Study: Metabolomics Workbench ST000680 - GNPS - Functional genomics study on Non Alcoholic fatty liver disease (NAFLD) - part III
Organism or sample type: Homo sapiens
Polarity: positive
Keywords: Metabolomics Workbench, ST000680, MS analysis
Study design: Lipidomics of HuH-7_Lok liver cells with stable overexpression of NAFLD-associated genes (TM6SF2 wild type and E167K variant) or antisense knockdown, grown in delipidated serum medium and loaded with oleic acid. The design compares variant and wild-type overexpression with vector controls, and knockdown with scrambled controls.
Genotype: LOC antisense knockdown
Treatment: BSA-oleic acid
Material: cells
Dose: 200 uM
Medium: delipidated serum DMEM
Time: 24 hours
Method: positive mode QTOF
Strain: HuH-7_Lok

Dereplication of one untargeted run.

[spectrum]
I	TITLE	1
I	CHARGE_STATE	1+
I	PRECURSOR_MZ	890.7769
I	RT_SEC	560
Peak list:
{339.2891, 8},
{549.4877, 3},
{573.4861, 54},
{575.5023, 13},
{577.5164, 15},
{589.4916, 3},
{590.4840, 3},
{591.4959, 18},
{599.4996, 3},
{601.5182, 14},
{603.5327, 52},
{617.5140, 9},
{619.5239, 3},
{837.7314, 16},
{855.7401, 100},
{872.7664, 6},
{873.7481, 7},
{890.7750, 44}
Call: Tentative composition C55H104NO7+.
Fragment ions: 890.7750 C55H104NO7+ precursor; 872.7664 C55H102NO6+ loss of H2O; 855.7401 C55H99O6+ loss of H2O + NH3; 837.7314 C55H97O5+ loss of 2 H2O + NH3; 617.5140 C39H69O5+; 603.5327 C39H71O4+; 601.5182 C39H69O4+; 591.4959 C37H67O5+; 577.5164 C37H69O4+; 575.5023 C37H67O4+; 573.4861 C37H65O4+; 339.2891 C21H39O3+

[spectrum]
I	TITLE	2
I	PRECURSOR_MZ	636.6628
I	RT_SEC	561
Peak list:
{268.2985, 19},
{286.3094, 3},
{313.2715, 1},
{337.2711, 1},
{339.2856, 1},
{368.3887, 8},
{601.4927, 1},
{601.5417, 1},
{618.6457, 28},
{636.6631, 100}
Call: Unknown.

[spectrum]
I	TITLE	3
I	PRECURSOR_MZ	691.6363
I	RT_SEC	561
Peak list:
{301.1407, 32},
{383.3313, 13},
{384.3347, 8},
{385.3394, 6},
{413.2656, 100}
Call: No confident match or formula.

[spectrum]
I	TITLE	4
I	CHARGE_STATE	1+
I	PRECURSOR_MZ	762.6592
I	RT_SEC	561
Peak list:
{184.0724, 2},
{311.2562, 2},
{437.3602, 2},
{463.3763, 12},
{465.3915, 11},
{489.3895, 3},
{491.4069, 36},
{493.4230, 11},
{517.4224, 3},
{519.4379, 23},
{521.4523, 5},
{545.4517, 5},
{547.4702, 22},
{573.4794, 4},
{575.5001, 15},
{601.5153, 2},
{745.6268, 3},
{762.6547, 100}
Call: triacylglycerol; TG 44:3; C47H84O6; [M+NH4]+.
Fragment ions: 762.6547 C47H88NO6+ precursor; 601.5153 C39H69O4+ loss of C8H19NO2; 575.5001 C37H67O4+ loss of C10H21NO2; 547.4702 C35H63O4+; 519.4379 C33H59O4+; 517.4224 C33H57O4+; 493.4230 C31H57O4+; 491.4069 C31H55O4+; 465.3915 C29H53O4+; 463.3763 C29H51O4+; 437.3602 C27H49O4+; 311.2562 C19H35O3+

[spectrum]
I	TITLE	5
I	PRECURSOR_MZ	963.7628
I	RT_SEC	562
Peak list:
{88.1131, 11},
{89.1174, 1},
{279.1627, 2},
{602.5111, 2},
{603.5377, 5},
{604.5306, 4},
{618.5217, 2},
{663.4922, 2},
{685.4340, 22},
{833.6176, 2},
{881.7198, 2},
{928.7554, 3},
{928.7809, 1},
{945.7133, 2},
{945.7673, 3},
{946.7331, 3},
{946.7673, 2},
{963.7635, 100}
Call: Not annotated.

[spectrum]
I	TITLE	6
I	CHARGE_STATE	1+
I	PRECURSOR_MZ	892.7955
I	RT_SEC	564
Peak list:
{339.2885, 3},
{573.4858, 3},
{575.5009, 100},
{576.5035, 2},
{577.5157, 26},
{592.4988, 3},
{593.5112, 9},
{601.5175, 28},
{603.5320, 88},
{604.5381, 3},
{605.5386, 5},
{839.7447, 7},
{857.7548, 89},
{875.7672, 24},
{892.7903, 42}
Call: C55H106NO7+; most likely C55H102O7 as [M+NH4]+. No structure assigned.
Fragment ions: 892.7903 C55H106NO7+ precursor; 875.7672 C55H103O7+ loss of NH3; 857.7548 C55H101O6+ loss of H2O + NH3; 839.7447 C55H99O5+ loss of 2 H2O + NH3; 603.5320 C39H71O4+; 593.5112 C37H69O5+; 577.5157 C37H69O4+; 575.5009 C37H67O4+

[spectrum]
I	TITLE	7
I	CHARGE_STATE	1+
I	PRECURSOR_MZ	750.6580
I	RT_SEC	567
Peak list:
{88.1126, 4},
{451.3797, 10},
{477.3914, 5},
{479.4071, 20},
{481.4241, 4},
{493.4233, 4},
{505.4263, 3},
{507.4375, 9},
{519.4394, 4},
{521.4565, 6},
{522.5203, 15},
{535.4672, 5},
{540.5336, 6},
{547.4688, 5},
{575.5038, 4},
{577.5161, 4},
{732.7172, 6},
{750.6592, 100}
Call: The ion is C46H88NO6+.
Fragment ions: 750.6592 C46H88NO6+ precursor; 577.5161 C37H69O4+ loss of C9H19NO2; 575.5038 C37H67O4+ loss of C9H21NO2; 547.4688 C35H63O4+; 540.5336 C34H70NO3+; 521.4565 C33H61O4+; 519.4394 C33H59O4+; 507.4375 C32H59O4+; 505.4263 C32H57O4+; 493.4233 C31H57O4+; 481.4241 C30H57O4+; 479.4071 C30H55O4+; 477.3914 C30H53O4+; 451.3797 C28H51O4+

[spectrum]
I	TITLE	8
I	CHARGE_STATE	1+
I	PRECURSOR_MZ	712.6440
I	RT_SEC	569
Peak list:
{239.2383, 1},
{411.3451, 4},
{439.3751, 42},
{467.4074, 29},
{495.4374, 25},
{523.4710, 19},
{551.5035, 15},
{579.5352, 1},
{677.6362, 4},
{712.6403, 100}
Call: Lipid: TG 40:0 (C43H82O6, [M+NH4]+).
Fragment ions: 712.6403 C43H86NO6+ precursor; 551.5035 C35H67O4+ loss of C8H19NO2; 523.4710 C33H63O4+ loss of C10H23NO2; 467.4074 C29H55O4+; 411.3451 C25H47O4+
